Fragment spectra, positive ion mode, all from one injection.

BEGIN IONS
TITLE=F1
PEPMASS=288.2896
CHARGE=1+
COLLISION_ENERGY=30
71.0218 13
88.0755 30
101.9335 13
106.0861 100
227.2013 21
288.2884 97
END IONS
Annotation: The ion is C17H38NO2+. Elutes at 1.6 min.
Chance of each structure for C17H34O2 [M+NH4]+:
  26% Methyl hexadecanoate, CCCCCCCCCCCCCCCC(=O)OC
  18% FA 17:0, CCCCCCCCCCCCCCCCC(=O)O
  56% other
Assigned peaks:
  88.0755 C4H10NO+
  106.0861 C4H12NO2+
  288.2884 precursor

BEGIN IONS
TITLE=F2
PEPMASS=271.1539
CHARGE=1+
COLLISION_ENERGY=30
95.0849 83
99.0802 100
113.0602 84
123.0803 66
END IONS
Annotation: The ion is C14H23O5+. Elutes at 1.6 min.
Assigned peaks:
  95.0849 C7H11+
  99.0802 C6H11O+
  113.0602 C6H9O2+
  123.0803 C8H11O+

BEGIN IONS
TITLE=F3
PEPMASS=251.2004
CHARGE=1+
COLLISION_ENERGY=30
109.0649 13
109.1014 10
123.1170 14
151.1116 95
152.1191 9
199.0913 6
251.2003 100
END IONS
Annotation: The ion is C16H27O2+. Elutes at 1.6 min.
Assigned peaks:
  109.0649 C7H9O+
  109.1014 C8H13+
  123.1170 C9H15+
  151.1116 C10H15O+
  251.2003 precursor

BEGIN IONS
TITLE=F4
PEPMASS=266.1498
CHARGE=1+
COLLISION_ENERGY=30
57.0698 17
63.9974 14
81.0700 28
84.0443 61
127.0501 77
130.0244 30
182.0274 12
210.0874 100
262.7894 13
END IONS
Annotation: Likely formula C13H19N3O3 ([M+H]+, ion C13H20N3O3+). Elutes at 1.7 min.
Chance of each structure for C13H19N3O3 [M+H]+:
  10% C=CCn1c(=O)n(CC=C)c(=O)n(C(C)(C)C)c1=O (in silico)
  4% 1-butyl-3,5-bis(prop-2-enyl)-1,3,5-triazinane-2,4,6-trione, C=CCn1c(=O)n(CC=C)c(=O)n(CCCC)c1=O
  86% other
Assigned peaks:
  57.0698 C4H9+
  81.0700 C6H9+
  84.0443 C4H6NO+
  127.0501 C5H7N2O2+
  130.0244 C3H4N3O3+
  210.0874 C9H12N3O3+ (C4H8 lost)

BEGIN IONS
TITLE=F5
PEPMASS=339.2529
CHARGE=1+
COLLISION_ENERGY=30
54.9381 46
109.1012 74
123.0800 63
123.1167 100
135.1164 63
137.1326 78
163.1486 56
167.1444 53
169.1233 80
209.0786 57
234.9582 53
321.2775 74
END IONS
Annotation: The ion is C20H35O4+. Elutes at 1.7 min.
Assigned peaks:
  109.1012 C8H13+
  123.0800 C8H11O+
  123.1167 C9H15+
  135.1164 C10H15+
  137.1326 C10H17+
  163.1486 C12H19+

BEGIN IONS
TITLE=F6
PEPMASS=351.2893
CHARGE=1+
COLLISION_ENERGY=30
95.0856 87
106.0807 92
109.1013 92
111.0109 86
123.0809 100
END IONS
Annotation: The ion is C22H39O3+. Elutes at 1.7 min.
Assigned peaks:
  95.0856 C7H11+
  109.1013 C8H13+
  123.0809 C8H11O+

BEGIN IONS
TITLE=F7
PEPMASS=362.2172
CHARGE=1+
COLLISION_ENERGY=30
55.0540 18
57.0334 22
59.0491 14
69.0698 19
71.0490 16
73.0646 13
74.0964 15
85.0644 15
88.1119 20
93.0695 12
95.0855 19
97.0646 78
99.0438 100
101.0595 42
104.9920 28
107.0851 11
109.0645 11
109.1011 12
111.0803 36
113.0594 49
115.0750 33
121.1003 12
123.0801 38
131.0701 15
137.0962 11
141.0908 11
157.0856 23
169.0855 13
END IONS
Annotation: The ion is C17H32NO7+. Elutes at 1.7 min.
Assigned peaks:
  55.0540 C4H7+
  57.0334 C3H5O+
  59.0491 C3H7O+
  69.0698 C5H9+
  71.0490 C4H7O+
  73.0646 C4H9O+
  85.0644 C5H9O+
  93.0695 C7H9+
  95.0855 C7H11+
  97.0646 C6H9O+
  99.0438 C5H7O2+
  101.0595 C5H9O2+
  107.0851 C8H11+
  109.0645 C7H9O+
  109.1011 C8H13+
  111.0803 C7H11O+
  113.0594 C6H9O2+
  115.0750 C6H11O2+
  121.1003 C9H13+
  123.0801 C8H11O+
  131.0701 C6H11O3+
  137.0962 C9H13O+
  141.0908 C8H13O2+
  157.0856 C8H13O3+
  169.0855 C9H13O3+

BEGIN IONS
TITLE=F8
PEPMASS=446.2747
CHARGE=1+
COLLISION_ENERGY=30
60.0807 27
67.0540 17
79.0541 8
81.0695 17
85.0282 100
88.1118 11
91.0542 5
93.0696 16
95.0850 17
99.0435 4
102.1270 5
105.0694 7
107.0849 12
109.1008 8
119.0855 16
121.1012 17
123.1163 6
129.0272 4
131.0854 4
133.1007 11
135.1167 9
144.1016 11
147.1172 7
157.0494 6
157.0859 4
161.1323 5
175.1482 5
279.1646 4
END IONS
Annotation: Likely formula C22H39NO8 ([M+H]+, ion C22H40NO8+). Class: Fatty Acyls. Elutes at 1.8 min.
Assigned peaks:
  60.0807 C3H10N+
  67.0540 C5H7+
  79.0541 C6H7+
  81.0695 C6H9+
  85.0282 C4H5O2+
  88.1118 C5H14N+
  91.0542 C7H7+
  93.0696 C7H9+
  95.0850 C7H11+
  99.0435 C5H7O2+
  102.1270 C6H16N+
  105.0694 C8H9+
  107.0849 C8H11+
  109.1008 C8H13+
  119.0855 C9H11+
  121.1012 C9H13+
  123.1163 C9H15+
  131.0854 C10H11+
  133.1007 C10H13+
  135.1167 C10H15+
  144.1016 C7H14NO2+
  147.1172 C11H15+
  157.0494 C7H9O4+
  157.0859 C8H13O3+
  161.1323 C12H17+
  175.1482 C13H19+

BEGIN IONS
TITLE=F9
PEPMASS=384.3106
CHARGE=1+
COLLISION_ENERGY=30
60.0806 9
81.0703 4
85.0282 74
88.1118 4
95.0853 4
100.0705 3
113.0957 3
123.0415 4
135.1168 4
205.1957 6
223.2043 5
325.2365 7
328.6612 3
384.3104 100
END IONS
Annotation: Fragments are those of a acylcarnitine. Mass fits CAR 15:1, C22H41NO4, as [M+H]+. Double-bond position and branching are not determined. Elutes at 1.8 min.
Assigned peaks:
  60.0806 C3H10N+
  81.0703 C6H9+
  85.0282 C4H5O2+
  88.1118 C5H14N+
  95.0853 C7H11+
  113.0957 C7H13O+
  135.1168 C10H15+
  223.2043 C15H27O+
  325.2365 C19H33O4+ (C3H9N lost)
  384.3104 precursor

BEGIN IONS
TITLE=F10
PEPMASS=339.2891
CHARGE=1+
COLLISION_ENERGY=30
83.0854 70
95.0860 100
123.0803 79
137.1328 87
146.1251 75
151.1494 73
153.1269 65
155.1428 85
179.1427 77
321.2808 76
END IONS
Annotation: The ion is C21H39O3+. May be an in-source fragment. Elutes at 1.8 min.
Assigned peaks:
  83.0854 C6H11+
  95.0860 C7H11+
  123.0803 C8H11O+
  137.1328 C10H17+
  153.1269 C10H17O+
  155.1428 C10H19O+
  179.1427 C12H19O+

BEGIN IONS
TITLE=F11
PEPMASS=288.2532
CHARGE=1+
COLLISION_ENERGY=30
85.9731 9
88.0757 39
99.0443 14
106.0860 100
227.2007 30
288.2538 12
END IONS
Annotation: Lauryl diethanolamide, CCCCCCCCCCCC(=O)N(CCO)CCO or a close isomer (C16H33NO3, [M+H]+). Class: Fatty Acyls. Elutes at 1.8 min.
Chance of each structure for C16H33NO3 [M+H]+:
  16% Lauryl diethanolamide, CCCCCCCCCCCC(=O)N(CCO)CCO
  84% other
Assigned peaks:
  88.0757 C4H10NO+
  99.0443 C5H7O2+
  106.0860 C4H12NO2+
  227.2007 C14H27O2+ (C2H7NO lost)
  288.2538 precursor

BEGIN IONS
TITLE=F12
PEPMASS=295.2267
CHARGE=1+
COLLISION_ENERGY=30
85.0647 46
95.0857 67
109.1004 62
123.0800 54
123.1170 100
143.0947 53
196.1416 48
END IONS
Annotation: The ion is C18H31O3+. Elutes at 1.8 min.
Assigned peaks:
  85.0647 C5H9O+
  95.0857 C7H11+
  109.1004 C8H13+
  123.0800 C8H11O+
  123.1170 C9H15+

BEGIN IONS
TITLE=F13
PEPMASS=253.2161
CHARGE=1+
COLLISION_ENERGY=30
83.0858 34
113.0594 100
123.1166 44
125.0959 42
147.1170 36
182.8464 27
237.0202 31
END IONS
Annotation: The ion is C16H29O2+. Elutes at 1.8 min.
Chance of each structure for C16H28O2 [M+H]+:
  15% 9E,11-Tetradecadienyl acetate, CCC=CC=CCCCCCCCCOC(C)=O
  5% Hydnocarpic acid, O=C(O)CCCCCCCCCCC1C=CCC1
  80% other
Assigned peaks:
  83.0858 C6H11+
  113.0594 C6H9O2+
  123.1166 C9H15+
  125.0959 C8H13O+

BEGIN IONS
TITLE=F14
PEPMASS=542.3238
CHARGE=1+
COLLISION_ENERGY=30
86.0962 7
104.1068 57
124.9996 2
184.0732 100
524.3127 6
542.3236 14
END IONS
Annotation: Level 3: LPC 20:5 | C28H48NO7P | [M+H]+. Elutes at 1.8 min.
Assigned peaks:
  86.0962 C5H12N+
  104.1068 C5H14NO+
  184.0732 C5H15NO4P+
  524.3127 C28H47NO6P+ (H2O lost)
  542.3236 precursor

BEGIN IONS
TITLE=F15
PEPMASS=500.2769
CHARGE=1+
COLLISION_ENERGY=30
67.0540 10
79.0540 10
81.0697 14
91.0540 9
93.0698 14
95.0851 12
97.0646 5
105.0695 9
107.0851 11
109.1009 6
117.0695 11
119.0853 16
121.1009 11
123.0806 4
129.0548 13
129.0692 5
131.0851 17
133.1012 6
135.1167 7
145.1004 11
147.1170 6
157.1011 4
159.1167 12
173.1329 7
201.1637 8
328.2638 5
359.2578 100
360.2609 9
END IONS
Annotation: Level 3: LPE 20:5 | C25H42NO7P | [M+H]+. Elutes at 1.8 min.
Assigned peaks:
  67.0540 C5H7+
  79.0540 C6H7+
  81.0697 C6H9+
  91.0540 C7H7+
  93.0698 C7H9+
  95.0851 C7H11+
  97.0646 C6H9O+
  105.0695 C8H9+
  107.0851 C8H11+
  109.1009 C8H13+
  117.0695 C9H9+
  119.0853 C9H11+
  121.1009 C9H13+
  129.0548 C6H9O3+
  129.0692 C10H9+
  131.0851 C10H11+
  133.1012 C10H13+
  135.1167 C10H15+
  145.1004 C11H13+
  147.1170 C11H15+
  157.1011 C12H13+
  159.1167 C12H15+
  173.1329 C13H17+
  201.1637 C15H21+
  328.2638 C22H34NO+
  359.2578 C23H35O3+

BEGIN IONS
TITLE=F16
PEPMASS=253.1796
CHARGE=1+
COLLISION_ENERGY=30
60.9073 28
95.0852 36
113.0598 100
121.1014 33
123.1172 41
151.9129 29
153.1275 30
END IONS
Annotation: The ion is C15H25O3+. Elutes at 1.8 min.
Assigned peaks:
  95.0852 C7H11+
  113.0598 C6H9O2+
  121.1014 C9H13+
  123.1172 C9H15+
  153.1275 C10H17O+

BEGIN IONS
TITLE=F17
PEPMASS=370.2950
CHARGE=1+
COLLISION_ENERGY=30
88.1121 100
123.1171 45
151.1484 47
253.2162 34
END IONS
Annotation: The ion is C21H40NO4+. Elutes at 1.8 min.
Assigned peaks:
  88.1121 C5H14N+
  123.1171 C9H15+
  151.1484 C11H19+
  253.2162 C16H29O2+

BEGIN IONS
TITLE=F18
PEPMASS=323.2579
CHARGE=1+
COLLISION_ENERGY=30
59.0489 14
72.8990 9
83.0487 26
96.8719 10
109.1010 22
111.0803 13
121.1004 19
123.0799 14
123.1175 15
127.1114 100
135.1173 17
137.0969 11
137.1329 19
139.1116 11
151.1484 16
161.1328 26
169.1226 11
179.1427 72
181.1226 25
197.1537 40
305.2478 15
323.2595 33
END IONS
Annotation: The ion is C20H35O3+. Elutes at 1.8 min.
Assigned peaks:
  59.0489 C3H7O+
  83.0487 C5H7O+
  109.1010 C8H13+
  111.0803 C7H11O+
  121.1004 C9H13+
  123.0799 C8H11O+
  123.1175 C9H15+
  127.1114 C8H15O+
  135.1173 C10H15+
  137.1329 C10H17+
  139.1116 C9H15O+
  151.1484 C11H19+
  161.1328 C12H17+
  169.1226 C10H17O2+
  179.1427 C12H19O+
  181.1226 C11H17O2+
  197.1537 C12H21O2+
  305.2478 C20H33O2+ (H2O lost)
  323.2595 precursor

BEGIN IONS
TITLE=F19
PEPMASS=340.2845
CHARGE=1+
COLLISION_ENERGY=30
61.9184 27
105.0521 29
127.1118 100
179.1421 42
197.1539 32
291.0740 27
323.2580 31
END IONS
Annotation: The ion is C20H38NO3+. Elutes at 1.9 min.
Assigned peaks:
  127.1118 C8H15O+
  179.1421 C12H19O+
  197.1539 C12H21O2+
  323.2580 C20H35O3+ (NH3 lost)

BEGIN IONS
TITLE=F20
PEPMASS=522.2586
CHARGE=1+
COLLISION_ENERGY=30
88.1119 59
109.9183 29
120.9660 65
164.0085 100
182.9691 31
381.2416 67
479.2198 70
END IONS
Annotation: Likely formula C25H42NO7P ([M+Na]+, ion C25H42NNaO7P+). Class: Glycerophospholipids. Elutes at 1.9 min.
Assigned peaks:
  88.1119 C5H14N+
  164.0085 C2H8NNaO4P+
  182.9691 C3H4O7P+
  381.2416 C21H36NO3P+•

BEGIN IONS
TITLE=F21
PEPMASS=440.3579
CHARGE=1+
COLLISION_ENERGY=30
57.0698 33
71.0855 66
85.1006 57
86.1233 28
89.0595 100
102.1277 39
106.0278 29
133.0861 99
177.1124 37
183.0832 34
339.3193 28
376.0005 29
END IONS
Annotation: The ion is C22H50NO7+. Class: Organooxygen compounds. Elutes at 1.9 min.
Assigned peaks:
  57.0698 C4H9+
  71.0855 C5H11+
  85.1006 C6H13+
  89.0595 C4H9O2+
  133.0861 C6H13O3+
  177.1124 C8H17O4+

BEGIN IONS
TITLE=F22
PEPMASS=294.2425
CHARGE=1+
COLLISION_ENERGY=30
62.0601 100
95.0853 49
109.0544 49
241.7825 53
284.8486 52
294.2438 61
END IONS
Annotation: Level 3: NAE 16:3 | C18H31NO2 | [M+H]+. Elutes at 1.9 min.
Assigned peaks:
  62.0601 C2H8NO+
  95.0853 C7H11+
  294.2438 precursor

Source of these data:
MS platform: Thermo Orbitrap ID-X Tribrid
Sample: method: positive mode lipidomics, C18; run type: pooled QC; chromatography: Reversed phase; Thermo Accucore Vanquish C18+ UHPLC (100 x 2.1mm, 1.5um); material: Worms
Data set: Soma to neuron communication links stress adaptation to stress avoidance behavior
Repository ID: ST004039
